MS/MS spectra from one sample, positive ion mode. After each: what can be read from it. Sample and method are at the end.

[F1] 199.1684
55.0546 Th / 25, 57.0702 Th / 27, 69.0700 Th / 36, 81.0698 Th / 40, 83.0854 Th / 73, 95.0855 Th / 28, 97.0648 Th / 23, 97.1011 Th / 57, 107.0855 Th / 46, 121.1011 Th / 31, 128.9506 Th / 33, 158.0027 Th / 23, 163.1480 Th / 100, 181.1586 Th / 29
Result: Composition C12H23O2+; not identified further. Confidence 1.00. Retention 356 s.
Ranked candidates: 5-Dodecanolide, CCCCCCCC1CCCC(=O)O1 as [M+H]+ (0.09); 3-hydroxylauric acid, CCCCCCCCCC(O)CC(=O)O as [M+H-H2O]+ (0.06); 12-Hydroxy lauric acid, O=C(O)CCCCCCCCCCCO as [M+H-H2O]+ (0.04); none of these (0.81)
Assigned peaks: 55.0546 = C4H7+ (loss of C8H16O2); 57.0702 = C4H9+ (loss of C8H14O2); 69.0700 = C5H9+ (loss of C7H14O2); 81.0698 = C6H9+ (loss of C6H14O2); 83.0854 = C6H11+ (loss of C6H12O2); 95.0855 = C7H11+ (loss of C5H12O2); 97.0648 = C6H9O+ (loss of C6H14O); 97.1011 = C7H13+ (loss of C5H10O2); 107.0855 = C8H11+ (loss of C4H12O2); 121.1011 = C9H13+ (loss of C3H10O2); 163.1480 = C12H19+ (loss of 2 H2O); 181.1586 = C12H21O+ (loss of H2O)

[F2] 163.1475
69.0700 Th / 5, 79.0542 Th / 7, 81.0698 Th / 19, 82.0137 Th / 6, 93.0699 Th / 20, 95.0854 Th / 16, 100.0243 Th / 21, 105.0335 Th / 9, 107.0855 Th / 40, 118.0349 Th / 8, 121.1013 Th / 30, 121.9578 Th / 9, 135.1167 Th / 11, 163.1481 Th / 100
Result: Composition C12H19+; not identified further. Confidence 0.98. Retention 357 s.
Assigned peaks: 69.0700 = C5H9+ (loss of C7H10); 79.0542 = C6H7+ (loss of C6H12); 81.0698 = C6H9+ (loss of C6H10); 93.0699 = C7H9+ (loss of C5H10); 95.0854 = C7H11+ (loss of C5H8); 107.0855 = C8H11+ (loss of C4H8); 121.1013 = C9H13+ (loss of C3H6); 135.1167 = C10H15+ (loss of C2H4); 163.1481 = precursor

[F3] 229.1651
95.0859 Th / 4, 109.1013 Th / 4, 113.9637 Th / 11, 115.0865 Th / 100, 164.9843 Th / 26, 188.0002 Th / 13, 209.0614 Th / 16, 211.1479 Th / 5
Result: Composition C10H21N4O2+; not identified further. Confidence 0.99. Retention 359 s.
Assigned peaks: 95.0859 = C7H11+ (loss of C3H10N4O2); 109.1013 = C8H13+ (loss of C2H8N4O2); 115.0865 = C5H11N2O+ (loss of C5H10N2O)

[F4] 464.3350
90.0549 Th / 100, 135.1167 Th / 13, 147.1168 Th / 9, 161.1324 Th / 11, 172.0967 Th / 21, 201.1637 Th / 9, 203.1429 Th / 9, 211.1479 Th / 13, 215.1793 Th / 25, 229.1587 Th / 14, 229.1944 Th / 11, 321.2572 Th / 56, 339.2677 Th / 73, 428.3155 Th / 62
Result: [M+H]+ of Ala-DCA (C27H45NO5); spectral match. C(CC(C)C1CCC2C3CCC4CC(O)CCC4(C)C3CC(O)C12C)C(=O)NC(C)C(=O)O Alternative with the same formula: Alanine conjugated chenodeoxycholic acid (CC(NC(=O)CCC(C)C1CCC2C3C(O)CC4CC(O)CCC4(C)C3CCC12C)C(=O)O). Retention 362 s.
Assigned peaks: 90.0549 = C3H8NO2+; 135.1167 = C10H15+; 147.1168 = C11H15+; 161.1324 = C12H17+; 172.0967 = C8H14NO3+; 201.1637 = C15H21+; 203.1429 = C14H19O+; 211.1479 = C16H19+; 215.1793 = C16H23+; 229.1587 = C16H21O+; 229.1944 = C17H25+; 321.2572 = C24H33+ (loss of C3H13NO5); 339.2677 = C24H35O+ (loss of C3H11NO4); 428.3155 = C27H42NO3+ (loss of 2 H2O)

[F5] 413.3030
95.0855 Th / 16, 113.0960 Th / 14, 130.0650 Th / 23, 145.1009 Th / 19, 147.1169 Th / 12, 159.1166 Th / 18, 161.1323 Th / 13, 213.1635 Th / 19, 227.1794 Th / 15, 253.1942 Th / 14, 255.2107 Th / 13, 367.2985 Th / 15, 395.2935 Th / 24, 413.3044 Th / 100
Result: Composition C27H41O3+; not identified further. Confidence 0.98. Retention 362 s.
Ranked candidates: CC(CCCC(C)(O)C(=O)O)C1CCC2C3C(O)CC4CC(=O)CCC4(C)C3CCC12C as [M+H-2H2O]+ (in silico) (0.06); Calcipotriol, C=C1C(=CC=C2CCCC3(C)C2CCC3C(C)C=CC(O)C2CC2)CC(O)CC1O as [M+H]+ (0.05); CC(C=CCC(C)C1CCC2C3C(O)CC4CC(O)CCC4(C)C3CC(O)C12C)C(=O)O as [M+H-2H2O]+ (0.03); none of these (0.86)
Assigned peaks: 95.0855 = C7H11+; 113.0960 = C7H13O+; 145.1009 = C11H13+; 147.1169 = C11H15+; 159.1166 = C12H15+; 161.1323 = C12H17+; 213.1635 = C16H21+; 227.1794 = C17H23+ (loss of C10H18O3); 253.1942 = C19H25+ (loss of C8H16O3); 255.2107 = C19H27+ (loss of C8H14O3); 367.2985 = C26H39O+ (loss of CH2O2); 395.2935 = C27H39O2+ (loss of H2O); 413.3044 = precursor

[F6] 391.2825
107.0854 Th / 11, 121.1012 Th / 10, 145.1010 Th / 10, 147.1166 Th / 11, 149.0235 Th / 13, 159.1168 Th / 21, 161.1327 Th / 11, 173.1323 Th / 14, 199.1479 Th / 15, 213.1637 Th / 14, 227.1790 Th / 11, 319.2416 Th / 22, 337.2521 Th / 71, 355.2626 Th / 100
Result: Likely formula C24H38O4 ([M+H]+, ion C24H39O4+). Class: Steroids and steroid derivatives. Confidence 0.77. Retention 365 s.
Ranked candidates for C24H38O4 [M+H]+: CC(CCC(=O)O)C1CCC2C3CC(=O)C4CC(O)CCC4(C)C3CCC12C (0.09); 3beta,7beta-Dihydroxychol-5-en-24-oic Acid, CC(CCC(=O)O)C1CCC2C3C(O)C=C4CC(O)CCC4(C)C3CCC12C (0.05); none of these (0.86)
Assigned peaks: 107.0854 = C8H11+; 121.1012 = C9H13+; 145.1010 = C11H13+; 147.1166 = C11H15+; 149.0235 = C8H5O3+; 159.1168 = C12H15+; 161.1327 = C12H17+; 173.1323 = C13H17+; 199.1479 = C15H19+ (loss of C9H20O4); 213.1637 = C16H21+ (loss of C8H18O4); 227.1790 = C17H23+ (loss of C7H16O4); 319.2416 = C24H31+ (loss of H8O4); 337.2521 = C24H33O+ (loss of 3 H2O); 355.2626 = C24H35O2+ (loss of 2 H2O)

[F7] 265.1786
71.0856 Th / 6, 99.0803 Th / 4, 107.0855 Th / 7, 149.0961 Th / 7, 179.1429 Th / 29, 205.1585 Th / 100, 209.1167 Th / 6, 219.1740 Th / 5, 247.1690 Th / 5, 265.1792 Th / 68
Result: Composition C16H25O3+; not identified further. Confidence 1.00. Retention 366 s.
Assigned peaks: 71.0856 = C5H11+ (loss of C11H14O3); 99.0803 = C6H11O+ (loss of C10H14O2); 107.0855 = C8H11+ (loss of C8H14O3); 149.0961 = C10H13O+ (loss of C6H12O2); 179.1429 = C12H19O+ (loss of C4H6O2); 205.1585 = C14H21O+ (loss of C2H4O2); 209.1167 = C12H17O3+ (loss of C4H8); 219.1740 = C15H23O+ (loss of CH2O2); 247.1690 = C16H23O2+ (loss of H2O); 265.1792 = precursor

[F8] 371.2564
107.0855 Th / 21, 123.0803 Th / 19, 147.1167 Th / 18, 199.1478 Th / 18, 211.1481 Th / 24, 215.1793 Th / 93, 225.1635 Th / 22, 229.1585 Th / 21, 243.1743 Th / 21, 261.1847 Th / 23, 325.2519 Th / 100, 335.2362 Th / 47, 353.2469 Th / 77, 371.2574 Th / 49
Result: Composition C24H35O3+; not identified further. Confidence 1.00. Retention 368 s.
Assigned peaks: 107.0855 = C8H11+; 123.0803 = C8H11O+; 147.1167 = C11H15+; 199.1478 = C15H19+ (loss of C9H16O3); 211.1481 = C16H19+ (loss of C8H16O3); 215.1793 = C16H23+ (loss of C8H12O3); 225.1635 = C17H21+ (loss of C7H14O3); 229.1585 = C16H21O+ (loss of C8H14O2); 243.1743 = C17H23O+ (loss of C7H12O2); 261.1847 = C17H25O2+ (loss of C7H10O); 325.2519 = C23H33O+ (loss of CH2O2); 335.2362 = C24H31O+ (loss of 2 H2O); 353.2469 = C24H33O2+ (loss of H2O); 371.2574 = precursor

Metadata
Sample origin: Panthera tigris
Instrument: Q Exactive
Preparation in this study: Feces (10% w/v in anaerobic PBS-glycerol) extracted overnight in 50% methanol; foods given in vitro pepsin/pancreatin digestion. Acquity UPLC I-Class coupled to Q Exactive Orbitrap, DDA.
Method: LC-MS/MS, Q Exactive, DDA
Extract: 50% methanol
Material: feces
Study: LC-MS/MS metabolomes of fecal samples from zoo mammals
